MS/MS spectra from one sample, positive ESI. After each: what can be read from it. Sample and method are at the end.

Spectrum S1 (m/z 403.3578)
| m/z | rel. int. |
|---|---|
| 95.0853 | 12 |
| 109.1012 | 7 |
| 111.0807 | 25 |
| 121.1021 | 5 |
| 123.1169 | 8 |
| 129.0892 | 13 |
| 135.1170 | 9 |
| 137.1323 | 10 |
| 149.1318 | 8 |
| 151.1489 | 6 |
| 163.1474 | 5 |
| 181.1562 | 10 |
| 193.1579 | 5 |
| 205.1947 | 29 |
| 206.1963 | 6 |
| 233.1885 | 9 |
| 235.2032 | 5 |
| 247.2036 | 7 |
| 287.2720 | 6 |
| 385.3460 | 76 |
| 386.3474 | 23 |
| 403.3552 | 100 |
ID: Composition C27H47O2+; not identified further. Confidence 1.00. tR 696 s.
Annotated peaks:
  m/z 403.3552 C27H47O2+ (precursor)
  m/z 385.3460 C27H45O+ (loss of H2O)
  m/z 287.2720 C21H35+ (loss of C6H12O2)
  m/z 233.1885 C16H25O+ (loss of C11H22O)
  m/z 205.1947 C15H25+ (loss of C12H22O2)
  m/z 193.1579 C13H21O+
  m/z 151.1489 C11H19+
  m/z 111.0807 C7H11O+
  m/z 109.1012 C8H13+
  m/z 95.0853 C7H11+

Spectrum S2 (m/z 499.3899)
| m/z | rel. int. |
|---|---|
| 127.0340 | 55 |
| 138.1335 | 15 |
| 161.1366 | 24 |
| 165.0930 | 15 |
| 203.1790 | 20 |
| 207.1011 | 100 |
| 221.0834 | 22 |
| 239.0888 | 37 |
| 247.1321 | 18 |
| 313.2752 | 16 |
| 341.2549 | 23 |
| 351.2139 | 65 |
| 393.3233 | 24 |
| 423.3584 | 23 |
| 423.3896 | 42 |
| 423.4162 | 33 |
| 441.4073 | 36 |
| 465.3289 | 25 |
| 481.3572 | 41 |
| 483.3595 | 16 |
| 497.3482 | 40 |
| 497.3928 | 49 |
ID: Unassigned. tR 762 s.

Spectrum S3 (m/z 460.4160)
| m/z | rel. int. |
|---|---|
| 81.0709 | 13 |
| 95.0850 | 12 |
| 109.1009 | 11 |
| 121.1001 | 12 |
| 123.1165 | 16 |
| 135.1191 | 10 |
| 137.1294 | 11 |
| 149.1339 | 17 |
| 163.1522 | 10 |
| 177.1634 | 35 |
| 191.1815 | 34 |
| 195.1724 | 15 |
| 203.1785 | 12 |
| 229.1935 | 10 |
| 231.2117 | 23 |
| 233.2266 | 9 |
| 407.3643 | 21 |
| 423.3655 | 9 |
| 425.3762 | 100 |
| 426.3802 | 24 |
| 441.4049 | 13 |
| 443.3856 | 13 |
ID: Ion C30H54NO2+, likely [M+NH4]+ of C30H50O2; structure open. Class: Prenol lipids. Confidence 0.92. tR 725 s.
Annotated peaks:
  m/z 443.3856 C30H51O2+ (loss of NH3)
  m/z 425.3762 C30H49O+ (loss of H2O + NH3)
  m/z 407.3643 C30H47+ (loss of 2 H2O + NH3)
  m/z 233.2266 C17H29+
  m/z 231.2117 C17H27+
  m/z 229.1935 C17H25+
  m/z 203.1785 C15H23+
  m/z 177.1634 C13H21+
  m/z 109.1009 C8H13+
  m/z 95.0850 C7H11+
Candidates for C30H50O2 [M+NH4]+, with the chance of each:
  diepoxysqualene, CC(=CCCC=C(C)CCC=C(C)CCC1OC1(C)C)CCC=C(C)CCC1OC1(C)C (10%)
  CC(=CCCC=C(C)CCC1OC1(C)C)CCC=C(C)CCC=C(C)CCC1OC1(C)C (4%)
  Lup-20(29)-ene-2alpha,3beta-diol, C=C(C)C1CCC2(C)CCC3(C)C(CCC4C5(C)CC(O)C(O)C(C)(C)C5CCC43C)C12 (3%)
  something else (83%)

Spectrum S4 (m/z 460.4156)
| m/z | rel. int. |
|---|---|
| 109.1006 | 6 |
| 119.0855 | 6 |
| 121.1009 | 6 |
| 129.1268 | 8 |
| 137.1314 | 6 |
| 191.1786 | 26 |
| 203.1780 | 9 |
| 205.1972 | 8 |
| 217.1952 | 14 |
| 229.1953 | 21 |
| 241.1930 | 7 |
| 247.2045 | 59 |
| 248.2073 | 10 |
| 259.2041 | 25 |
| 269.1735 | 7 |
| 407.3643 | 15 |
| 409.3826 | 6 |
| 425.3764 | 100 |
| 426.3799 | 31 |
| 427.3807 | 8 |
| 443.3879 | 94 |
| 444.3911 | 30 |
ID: Composition C30H54NO2+; not identified further. Confidence 1.00. tR 739 s.
Annotated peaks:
  m/z 443.3879 C30H51O2+ (loss of NH3)
  m/z 425.3764 C30H49O+ (loss of H2O + NH3)
  m/z 407.3643 C30H47+ (loss of 2 H2O + NH3)
  m/z 259.2041 C18H27O+
  m/z 247.2045 C17H27O+
  m/z 229.1953 C17H25+
  m/z 217.1952 C16H25+
  m/z 203.1780 C15H23+
  m/z 129.1268 C8H17O+
  m/z 119.0855 C9H11+
  m/z 109.1006 C8H13+

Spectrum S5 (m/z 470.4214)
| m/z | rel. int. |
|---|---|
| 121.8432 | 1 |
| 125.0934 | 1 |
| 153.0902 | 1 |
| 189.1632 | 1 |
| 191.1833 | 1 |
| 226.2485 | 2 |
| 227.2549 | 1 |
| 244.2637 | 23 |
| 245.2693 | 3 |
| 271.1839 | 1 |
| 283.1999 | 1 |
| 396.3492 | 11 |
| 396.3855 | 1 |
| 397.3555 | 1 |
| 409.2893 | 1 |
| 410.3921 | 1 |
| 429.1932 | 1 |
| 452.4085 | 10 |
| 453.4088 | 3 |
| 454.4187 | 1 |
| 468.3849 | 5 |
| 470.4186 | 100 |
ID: Composition C28H56NO4+; not identified further. Confidence 0.98. tR 736 s.
Annotated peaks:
  m/z 470.4186 C28H56NO4+ (precursor)
  m/z 452.4085 C28H54NO3+ (loss of H2O)
  m/z 244.2637 C15H34NO+

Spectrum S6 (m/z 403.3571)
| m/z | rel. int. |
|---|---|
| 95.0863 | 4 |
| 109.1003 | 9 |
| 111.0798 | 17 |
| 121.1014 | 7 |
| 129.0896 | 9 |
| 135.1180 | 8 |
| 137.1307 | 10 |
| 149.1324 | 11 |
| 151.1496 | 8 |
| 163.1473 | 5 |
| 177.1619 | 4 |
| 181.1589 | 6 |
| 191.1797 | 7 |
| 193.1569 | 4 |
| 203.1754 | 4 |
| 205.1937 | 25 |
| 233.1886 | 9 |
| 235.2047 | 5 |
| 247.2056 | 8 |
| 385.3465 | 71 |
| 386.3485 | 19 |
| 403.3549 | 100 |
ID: Composition C27H47O2+; not identified further. Confidence 1.00. tR 697 s.
Annotated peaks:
  m/z 403.3549 C27H47O2+ (precursor)
  m/z 385.3465 C27H45O+ (loss of H2O)
  m/z 247.2056 C17H27O+ (loss of C10H20O)
  m/z 235.2047 C16H27O+ (loss of C11H20O)
  m/z 233.1886 C16H25O+ (loss of C11H22O)
  m/z 205.1937 C15H25+ (loss of C12H22O2)
  m/z 181.1589 C12H21O+
  m/z 111.0798 C7H11O+
  m/z 109.1003 C8H13+
  m/z 95.0863 C7H11+

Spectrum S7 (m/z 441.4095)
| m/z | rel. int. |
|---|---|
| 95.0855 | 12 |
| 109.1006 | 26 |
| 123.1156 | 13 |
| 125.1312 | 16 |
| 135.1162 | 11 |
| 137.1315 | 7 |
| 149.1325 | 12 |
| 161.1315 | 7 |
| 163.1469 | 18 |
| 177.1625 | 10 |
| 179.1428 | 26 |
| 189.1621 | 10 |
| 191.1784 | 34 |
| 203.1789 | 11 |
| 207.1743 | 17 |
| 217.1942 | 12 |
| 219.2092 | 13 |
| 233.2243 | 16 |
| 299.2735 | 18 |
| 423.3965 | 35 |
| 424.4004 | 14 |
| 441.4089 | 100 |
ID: Ion C31H53O+, likely [M+H]+ of C31H52O; structure open. Class: Prenol lipids. Confidence 0.91. tR 686 s.
Annotated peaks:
  m/z 441.4089 C31H53O+ (precursor)
  m/z 423.3965 C31H51+ (loss of H2O)
  m/z 299.2735 C22H35+ (loss of C9H18O)
  m/z 219.2092 C16H27+
  m/z 217.1942 C16H25+
  m/z 207.1743 C14H23O+
  m/z 203.1789 C15H23+
  m/z 179.1428 C12H19O+
  m/z 177.1625 C13H21+
  m/z 161.1315 C12H17+
  m/z 109.1006 C8H13+
  m/z 95.0855 C7H11+

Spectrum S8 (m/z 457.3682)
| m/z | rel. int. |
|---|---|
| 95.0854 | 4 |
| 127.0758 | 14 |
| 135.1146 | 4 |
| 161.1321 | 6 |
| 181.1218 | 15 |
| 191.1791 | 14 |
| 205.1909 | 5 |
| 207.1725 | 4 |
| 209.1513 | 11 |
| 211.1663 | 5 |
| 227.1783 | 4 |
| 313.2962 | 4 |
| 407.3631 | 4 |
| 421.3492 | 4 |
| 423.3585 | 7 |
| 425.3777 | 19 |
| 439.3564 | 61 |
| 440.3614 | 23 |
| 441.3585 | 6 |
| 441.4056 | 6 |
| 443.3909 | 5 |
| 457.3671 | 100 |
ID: Composition C30H49O3+; not identified further. Confidence 1.00. tR 720 s.
Annotated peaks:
  m/z 457.3671 C30H49O3+ (precursor)
  m/z 439.3564 C30H47O2+ (loss of H2O)
  m/z 227.1783 C17H23+
  m/z 181.1218 C11H17O2+
  m/z 161.1321 C12H17+
  m/z 127.0758 C7H11O2+
  m/z 95.0854 C7H11+
Candidates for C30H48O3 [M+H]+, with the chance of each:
  Bryonolic acid, CC1(C(=O)O)CCC2(C)CCC3(C)C4=C(CCC3(C)C2C1)C1(C)CCC(O)C(C)(C)C1CC4 (7%)
  Masticadienolic acid, CC(=CCCC(C)C1CCC2(C)C3=CCC4C(C)(C)C(O)CCC4(C)C3CCC12C)C(=O)O (4%)
  Ursolic acid (Malol), CC1CC(C(=O)O)C2CCC3(C)C(=CCC4C5(C)CCC(O)C(C)(C)C5CCC43C)C2C1C (3%)
  something else (86%)

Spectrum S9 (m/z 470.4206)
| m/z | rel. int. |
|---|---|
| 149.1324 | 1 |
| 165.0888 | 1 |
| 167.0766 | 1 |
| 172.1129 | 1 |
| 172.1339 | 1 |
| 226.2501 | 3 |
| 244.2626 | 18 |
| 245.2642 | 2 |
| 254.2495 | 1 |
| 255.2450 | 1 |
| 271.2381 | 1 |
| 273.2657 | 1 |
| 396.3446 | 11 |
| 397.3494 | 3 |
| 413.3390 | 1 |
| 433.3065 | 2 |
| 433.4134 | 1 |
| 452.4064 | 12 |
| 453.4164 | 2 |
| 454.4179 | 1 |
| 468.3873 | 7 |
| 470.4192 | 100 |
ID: Composition C28H56NO4+; not identified further. Confidence 0.98. tR 733 s.
Annotated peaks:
  m/z 470.4192 C28H56NO4+ (precursor)
  m/z 396.3446 C24H46NO3+ (loss of C4H10O)
  m/z 244.2626 C15H34NO+
  m/z 172.1339 C9H18NO2+

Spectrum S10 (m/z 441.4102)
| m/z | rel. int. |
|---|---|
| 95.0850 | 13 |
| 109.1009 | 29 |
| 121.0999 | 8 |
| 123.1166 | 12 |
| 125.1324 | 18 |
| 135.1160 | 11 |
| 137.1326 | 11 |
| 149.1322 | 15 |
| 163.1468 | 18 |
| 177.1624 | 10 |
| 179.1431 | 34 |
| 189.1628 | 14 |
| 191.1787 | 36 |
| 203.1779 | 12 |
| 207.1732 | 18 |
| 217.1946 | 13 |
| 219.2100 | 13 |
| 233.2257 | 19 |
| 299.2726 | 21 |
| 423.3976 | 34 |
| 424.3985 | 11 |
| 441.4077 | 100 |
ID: Composition C31H53O+; not identified further. Class: Prenol lipids. Confidence 1.00. tR 685 s.
Annotated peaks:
  m/z 441.4077 C31H53O+ (precursor)
  m/z 423.3976 C31H51+ (loss of H2O)
  m/z 299.2726 C22H35+ (loss of C9H18O)
  m/z 233.2257 C17H29+
  m/z 219.2100 C16H27+
  m/z 217.1946 C16H25+
  m/z 207.1732 C14H23O+
  m/z 189.1628 C14H21+
  m/z 179.1431 C12H19O+
  m/z 125.1324 C9H17+
  m/z 109.1009 C8H13+
  m/z 95.0850 C7H11+

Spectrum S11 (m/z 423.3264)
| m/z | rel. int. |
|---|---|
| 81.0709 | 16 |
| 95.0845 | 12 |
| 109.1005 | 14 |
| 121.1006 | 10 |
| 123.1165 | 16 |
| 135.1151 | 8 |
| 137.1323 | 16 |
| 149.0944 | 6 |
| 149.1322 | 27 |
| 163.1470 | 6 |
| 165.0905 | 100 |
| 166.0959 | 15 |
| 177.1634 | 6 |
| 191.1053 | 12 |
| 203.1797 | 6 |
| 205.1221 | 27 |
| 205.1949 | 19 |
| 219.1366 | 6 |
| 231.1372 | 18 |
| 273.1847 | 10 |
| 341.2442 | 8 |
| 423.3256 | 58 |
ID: Composition C29H43O2+; not identified further. Class: Prenol lipids. Confidence 1.00. tR 762 s.
Annotated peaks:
  m/z 423.3256 C29H43O2+ (precursor)
  m/z 273.1847 C18H25O2+ (loss of C11H18)
  m/z 231.1372 C15H19O2+ (loss of C14H24)
  m/z 219.1366 C14H19O2+
  m/z 205.1949 C15H25+
  m/z 205.1221 C13H17O2+
  m/z 203.1797 C15H23+
  m/z 191.1053 C12H15O2+
  m/z 177.1634 C13H21+
  m/z 165.0905 C10H13O2+
  m/z 109.1005 C8H13+
  m/z 95.0845 C7H11+

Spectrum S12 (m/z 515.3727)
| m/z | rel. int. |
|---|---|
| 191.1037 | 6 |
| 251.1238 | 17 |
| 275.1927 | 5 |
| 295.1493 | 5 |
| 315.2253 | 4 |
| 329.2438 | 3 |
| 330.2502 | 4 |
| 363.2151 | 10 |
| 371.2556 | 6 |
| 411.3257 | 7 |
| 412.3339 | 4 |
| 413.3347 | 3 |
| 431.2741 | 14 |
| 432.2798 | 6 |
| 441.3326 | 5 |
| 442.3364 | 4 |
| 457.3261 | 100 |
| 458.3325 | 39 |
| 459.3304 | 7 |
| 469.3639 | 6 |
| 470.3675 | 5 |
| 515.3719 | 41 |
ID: No confident match or formula. tR 740 s.

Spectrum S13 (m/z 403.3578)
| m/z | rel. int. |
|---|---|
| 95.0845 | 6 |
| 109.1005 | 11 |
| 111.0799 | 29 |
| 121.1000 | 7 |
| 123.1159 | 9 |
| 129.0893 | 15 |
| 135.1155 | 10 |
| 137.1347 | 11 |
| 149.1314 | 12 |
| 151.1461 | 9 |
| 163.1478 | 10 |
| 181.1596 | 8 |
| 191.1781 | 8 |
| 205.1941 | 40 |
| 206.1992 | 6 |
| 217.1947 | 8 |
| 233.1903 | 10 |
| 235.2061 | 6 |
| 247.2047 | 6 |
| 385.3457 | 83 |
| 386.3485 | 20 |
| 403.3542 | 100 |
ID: Composition C27H47O2+; not identified further. Confidence 1.00. tR 695 s.
Annotated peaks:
  m/z 403.3542 C27H47O2+ (precursor)
  m/z 385.3457 C27H45O+ (loss of H2O)
  m/z 247.2047 C17H27O+ (loss of C10H20O)
  m/z 235.2061 C16H27O+ (loss of C11H20O)
  m/z 233.1903 C16H25O+ (loss of C11H22O)
  m/z 217.1947 C16H25+ (loss of C11H22O2)
  m/z 205.1941 C15H25+ (loss of C12H22O2)
  m/z 111.0799 C7H11O+
  m/z 109.1005 C8H13+
  m/z 95.0845 C7H11+

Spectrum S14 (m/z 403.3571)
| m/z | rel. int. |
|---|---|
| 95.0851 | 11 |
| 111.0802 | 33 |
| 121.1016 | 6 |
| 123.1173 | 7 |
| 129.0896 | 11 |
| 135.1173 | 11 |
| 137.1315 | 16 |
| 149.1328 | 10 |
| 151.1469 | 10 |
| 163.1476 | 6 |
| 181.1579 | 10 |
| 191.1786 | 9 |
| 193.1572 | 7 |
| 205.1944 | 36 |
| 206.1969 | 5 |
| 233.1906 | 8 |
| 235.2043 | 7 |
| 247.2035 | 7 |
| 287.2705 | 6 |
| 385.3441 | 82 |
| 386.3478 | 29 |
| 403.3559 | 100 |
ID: Composition C27H47O2+; not identified further. Confidence 1.00. tR 694 s.
Annotated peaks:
  m/z 403.3559 C27H47O2+ (precursor)
  m/z 385.3441 C27H45O+ (loss of H2O)
  m/z 235.2043 C16H27O+ (loss of C11H20O)
  m/z 233.1906 C16H25O+ (loss of C11H22O)
  m/z 205.1944 C15H25+ (loss of C12H22O2)
  m/z 181.1579 C12H21O+
  m/z 111.0802 C7H11O+
  m/z 95.0851 C7H11+

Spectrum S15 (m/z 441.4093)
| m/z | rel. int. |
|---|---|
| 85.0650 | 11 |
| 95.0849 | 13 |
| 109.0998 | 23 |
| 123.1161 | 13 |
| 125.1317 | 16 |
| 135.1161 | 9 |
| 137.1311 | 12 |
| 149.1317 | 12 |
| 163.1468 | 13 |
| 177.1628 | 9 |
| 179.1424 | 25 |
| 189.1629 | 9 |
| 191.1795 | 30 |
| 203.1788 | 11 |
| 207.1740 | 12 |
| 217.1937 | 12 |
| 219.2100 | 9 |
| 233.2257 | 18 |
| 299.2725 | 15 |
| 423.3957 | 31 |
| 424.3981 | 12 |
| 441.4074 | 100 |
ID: Ion C31H53O+, likely [M+H]+ of C31H52O; structure open. Class: Prenol lipids. Confidence 0.90. tR 687 s.
Annotated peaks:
  m/z 441.4074 C31H53O+ (precursor)
  m/z 423.3957 C31H51+ (loss of H2O)
  m/z 299.2725 C22H35+ (loss of C9H18O)
  m/z 233.2257 C17H29+
  m/z 219.2100 C16H27+
  m/z 217.1937 C16H25+
  m/z 207.1740 C14H23O+
  m/z 203.1788 C15H23+
  m/z 189.1629 C14H21+
  m/z 179.1424 C12H19O+
  m/z 177.1628 C13H21+
  m/z 125.1317 C9H17+
  m/z 95.0849 C7H11+
  m/z 85.0650 C5H9O+

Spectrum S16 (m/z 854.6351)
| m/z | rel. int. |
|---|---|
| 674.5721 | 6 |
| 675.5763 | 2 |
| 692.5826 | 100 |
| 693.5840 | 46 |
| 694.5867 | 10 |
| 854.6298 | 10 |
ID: Not annotated. tR 714 s.

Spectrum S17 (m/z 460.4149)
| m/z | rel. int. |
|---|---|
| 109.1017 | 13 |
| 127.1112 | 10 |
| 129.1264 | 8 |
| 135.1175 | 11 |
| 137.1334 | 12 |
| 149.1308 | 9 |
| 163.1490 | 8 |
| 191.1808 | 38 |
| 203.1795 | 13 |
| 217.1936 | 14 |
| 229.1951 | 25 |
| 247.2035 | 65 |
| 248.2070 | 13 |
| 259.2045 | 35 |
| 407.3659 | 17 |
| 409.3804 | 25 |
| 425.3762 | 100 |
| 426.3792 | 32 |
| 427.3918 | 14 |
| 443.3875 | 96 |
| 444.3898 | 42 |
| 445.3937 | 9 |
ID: Ion C30H54NO2+, likely [M+NH4]+ of C30H50O2; structure open. Confidence 0.95. tR 737 s.
Annotated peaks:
  m/z 443.3875 C30H51O2+ (loss of NH3)
  m/z 425.3762 C30H49O+ (loss of H2O + NH3)
  m/z 407.3659 C30H47+ (loss of 2 H2O + NH3)
  m/z 259.2045 C18H27O+
  m/z 229.1951 C17H25+
  m/z 217.1936 C16H25+
  m/z 203.1795 C15H23+
  m/z 129.1264 C8H17O+
  m/z 127.1112 C8H15O+
  m/z 109.1017 C8H13+

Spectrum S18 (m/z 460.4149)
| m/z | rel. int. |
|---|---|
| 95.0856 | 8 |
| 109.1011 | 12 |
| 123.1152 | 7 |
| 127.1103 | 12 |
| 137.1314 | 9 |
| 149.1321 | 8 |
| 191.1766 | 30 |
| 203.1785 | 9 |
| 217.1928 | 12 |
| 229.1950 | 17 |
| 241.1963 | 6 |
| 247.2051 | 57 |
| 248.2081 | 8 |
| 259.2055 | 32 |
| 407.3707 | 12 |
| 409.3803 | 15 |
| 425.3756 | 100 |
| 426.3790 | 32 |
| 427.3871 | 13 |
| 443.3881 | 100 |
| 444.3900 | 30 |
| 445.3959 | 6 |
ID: Ion C30H54NO2+, likely [M+NH4]+ of C30H50O2; structure open. Confidence 0.95. tR 737 s.
Annotated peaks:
  m/z 443.3881 C30H51O2+ (loss of NH3)
  m/z 425.3756 C30H49O+ (loss of H2O + NH3)
  m/z 259.2055 C18H27O+
  m/z 247.2051 C17H27O+
  m/z 229.1950 C17H25+
  m/z 203.1785 C15H23+
  m/z 109.1011 C8H13+
  m/z 95.0856 C7H11+

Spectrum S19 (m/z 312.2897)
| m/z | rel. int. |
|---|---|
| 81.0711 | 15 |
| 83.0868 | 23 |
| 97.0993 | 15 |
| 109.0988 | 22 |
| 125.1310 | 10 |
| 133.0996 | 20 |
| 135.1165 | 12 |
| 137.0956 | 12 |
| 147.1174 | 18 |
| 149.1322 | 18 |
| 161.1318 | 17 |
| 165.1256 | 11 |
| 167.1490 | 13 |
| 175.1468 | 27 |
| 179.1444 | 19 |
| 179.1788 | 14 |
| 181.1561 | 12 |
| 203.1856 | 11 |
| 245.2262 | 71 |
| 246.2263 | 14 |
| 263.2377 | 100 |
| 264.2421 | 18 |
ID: Composition C19H38NO2+; not identified further. Confidence 0.93. tR 750 s.
Annotated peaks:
  m/z 263.2377 C18H31O+ (loss of CH7NO)
  m/z 245.2262 C18H29+ (loss of CH9NO2)
  m/z 179.1788 C13H23+ (loss of C6H15NO2)
  m/z 161.1318 C12H17+ (loss of C7H21NO2)
  m/z 147.1174 C11H15+ (loss of C8H23NO2)
  m/z 137.0956 C9H13O+ (loss of C10H25NO)

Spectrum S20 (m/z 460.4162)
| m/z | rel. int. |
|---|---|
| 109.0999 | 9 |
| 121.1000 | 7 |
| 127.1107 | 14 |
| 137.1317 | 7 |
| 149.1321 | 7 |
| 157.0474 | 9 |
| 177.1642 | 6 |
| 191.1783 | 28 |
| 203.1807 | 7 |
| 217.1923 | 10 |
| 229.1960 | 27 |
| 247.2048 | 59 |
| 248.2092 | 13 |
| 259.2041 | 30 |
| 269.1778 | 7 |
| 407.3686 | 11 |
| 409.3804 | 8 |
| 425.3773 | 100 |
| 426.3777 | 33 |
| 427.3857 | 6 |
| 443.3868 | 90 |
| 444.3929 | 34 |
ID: Composition C30H54NO2+; not identified further. Confidence 1.00. tR 738 s.
Annotated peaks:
  m/z 443.3868 C30H51O2+ (loss of NH3)
  m/z 425.3773 C30H49O+ (loss of H2O + NH3)
  m/z 407.3686 C30H47+ (loss of 2 H2O + NH3)
  m/z 259.2041 C18H27O+
  m/z 247.2048 C17H27O+
  m/z 229.1960 C17H25+
  m/z 177.1642 C13H21+
  m/z 127.1107 C8H15O+

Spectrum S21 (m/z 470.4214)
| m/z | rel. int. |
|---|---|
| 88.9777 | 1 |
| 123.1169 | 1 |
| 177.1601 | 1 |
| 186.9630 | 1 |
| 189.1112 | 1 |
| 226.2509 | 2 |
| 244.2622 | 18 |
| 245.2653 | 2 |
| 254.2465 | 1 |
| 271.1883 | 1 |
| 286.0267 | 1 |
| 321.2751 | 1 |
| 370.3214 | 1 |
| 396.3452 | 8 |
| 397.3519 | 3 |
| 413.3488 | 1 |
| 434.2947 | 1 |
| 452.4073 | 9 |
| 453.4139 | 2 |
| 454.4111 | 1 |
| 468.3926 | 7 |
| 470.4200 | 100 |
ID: Composition C28H56NO4+; not identified further. Confidence 0.98. tR 734 s.
Annotated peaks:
  m/z 470.4200 C28H56NO4+ (precursor)
  m/z 452.4073 C28H54NO3+ (loss of H2O)
  m/z 396.3452 C24H46NO3+ (loss of C4H10O)
  m/z 254.2465 C16H32NO+
  m/z 244.2622 C15H34NO+

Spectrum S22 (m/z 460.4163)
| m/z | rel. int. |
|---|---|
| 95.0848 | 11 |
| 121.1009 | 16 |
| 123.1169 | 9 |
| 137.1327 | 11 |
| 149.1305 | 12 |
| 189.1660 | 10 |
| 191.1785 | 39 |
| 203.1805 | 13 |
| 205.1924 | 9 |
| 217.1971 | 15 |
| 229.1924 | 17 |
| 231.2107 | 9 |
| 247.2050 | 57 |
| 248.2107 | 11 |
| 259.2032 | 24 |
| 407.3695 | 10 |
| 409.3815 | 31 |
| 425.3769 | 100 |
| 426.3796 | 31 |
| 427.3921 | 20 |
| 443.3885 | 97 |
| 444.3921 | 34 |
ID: Ion C30H54NO2+, likely [M+NH4]+ of C30H50O2; structure open. Confidence 0.95. tR 736 s.
Annotated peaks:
  m/z 443.3885 C30H51O2+ (loss of NH3)
  m/z 425.3769 C30H49O+ (loss of H2O + NH3)
  m/z 247.2050 C17H27O+
  m/z 231.2107 C17H27+
  m/z 95.0848 C7H11+

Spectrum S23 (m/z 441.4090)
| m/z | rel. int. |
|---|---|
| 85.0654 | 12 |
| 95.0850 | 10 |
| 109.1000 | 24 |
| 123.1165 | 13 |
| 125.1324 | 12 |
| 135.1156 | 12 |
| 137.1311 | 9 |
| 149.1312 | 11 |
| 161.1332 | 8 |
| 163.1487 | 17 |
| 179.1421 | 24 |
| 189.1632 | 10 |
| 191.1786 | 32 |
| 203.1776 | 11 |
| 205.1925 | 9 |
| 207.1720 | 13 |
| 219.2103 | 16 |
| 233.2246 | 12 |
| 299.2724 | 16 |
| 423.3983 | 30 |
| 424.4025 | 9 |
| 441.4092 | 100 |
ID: Ion C31H53O+, likely [M+H]+ of C31H52O; structure open. Class: Prenol lipids. Confidence 0.90. tR 687 s.
Annotated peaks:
  m/z 441.4092 C31H53O+ (precursor)
  m/z 423.3983 C31H51+ (loss of H2O)
  m/z 299.2724 C22H35+ (loss of C9H18O)
  m/z 219.2103 C16H27+
  m/z 189.1632 C14H21+
  m/z 179.1421 C12H19O+
  m/z 161.1332 C12H17+
  m/z 125.1324 C9H17+
  m/z 109.1000 C8H13+
  m/z 95.0850 C7H11+
  m/z 85.0654 C5H9O+

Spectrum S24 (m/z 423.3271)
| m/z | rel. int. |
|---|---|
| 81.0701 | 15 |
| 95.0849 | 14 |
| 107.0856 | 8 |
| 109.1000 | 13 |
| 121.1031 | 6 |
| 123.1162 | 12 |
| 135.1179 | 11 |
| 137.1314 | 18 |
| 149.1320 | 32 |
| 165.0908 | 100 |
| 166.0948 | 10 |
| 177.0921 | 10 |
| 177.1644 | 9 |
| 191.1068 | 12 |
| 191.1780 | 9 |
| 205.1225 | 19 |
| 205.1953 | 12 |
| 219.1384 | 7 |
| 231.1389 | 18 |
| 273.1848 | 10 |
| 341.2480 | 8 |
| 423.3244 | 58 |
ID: Composition C29H43O2+; not identified further. Class: Prenol lipids. Confidence 1.00. tR 761 s.
Annotated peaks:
  m/z 423.3244 C29H43O2+ (precursor)
  m/z 341.2480 C23H33O2+ (loss of C6H10)
  m/z 273.1848 C18H25O2+ (loss of C11H18)
  m/z 231.1389 C15H19O2+ (loss of C14H24)
  m/z 219.1384 C14H19O2+
  m/z 205.1953 C15H25+
  m/z 205.1225 C13H17O2+
  m/z 191.1068 C12H15O2+
  m/z 177.1644 C13H21+
  m/z 165.0908 C10H13O2+
  m/z 109.1000 C8H13+
  m/z 107.0856 C8H11+
  m/z 95.0849 C7H11+
  m/z 81.0701 C6H9+

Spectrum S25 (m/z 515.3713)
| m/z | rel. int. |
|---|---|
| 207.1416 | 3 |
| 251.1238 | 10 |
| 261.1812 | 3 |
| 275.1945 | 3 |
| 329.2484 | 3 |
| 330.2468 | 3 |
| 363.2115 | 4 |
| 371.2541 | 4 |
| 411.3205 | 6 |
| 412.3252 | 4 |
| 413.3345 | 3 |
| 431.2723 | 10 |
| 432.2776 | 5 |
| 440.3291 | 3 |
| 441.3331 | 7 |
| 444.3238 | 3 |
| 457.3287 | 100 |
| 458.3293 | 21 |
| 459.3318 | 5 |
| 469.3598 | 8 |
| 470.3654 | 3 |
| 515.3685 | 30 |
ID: No annotation. tR 740 s.

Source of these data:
Source given for the study: eudicotyledons
Instrument: Maxis II q-TOF
Study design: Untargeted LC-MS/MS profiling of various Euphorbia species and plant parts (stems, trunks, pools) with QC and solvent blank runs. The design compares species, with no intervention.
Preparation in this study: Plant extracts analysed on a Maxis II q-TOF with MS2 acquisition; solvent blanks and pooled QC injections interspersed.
Dataset: Various plant parts
Keywords: Euphorbia, LC-MS
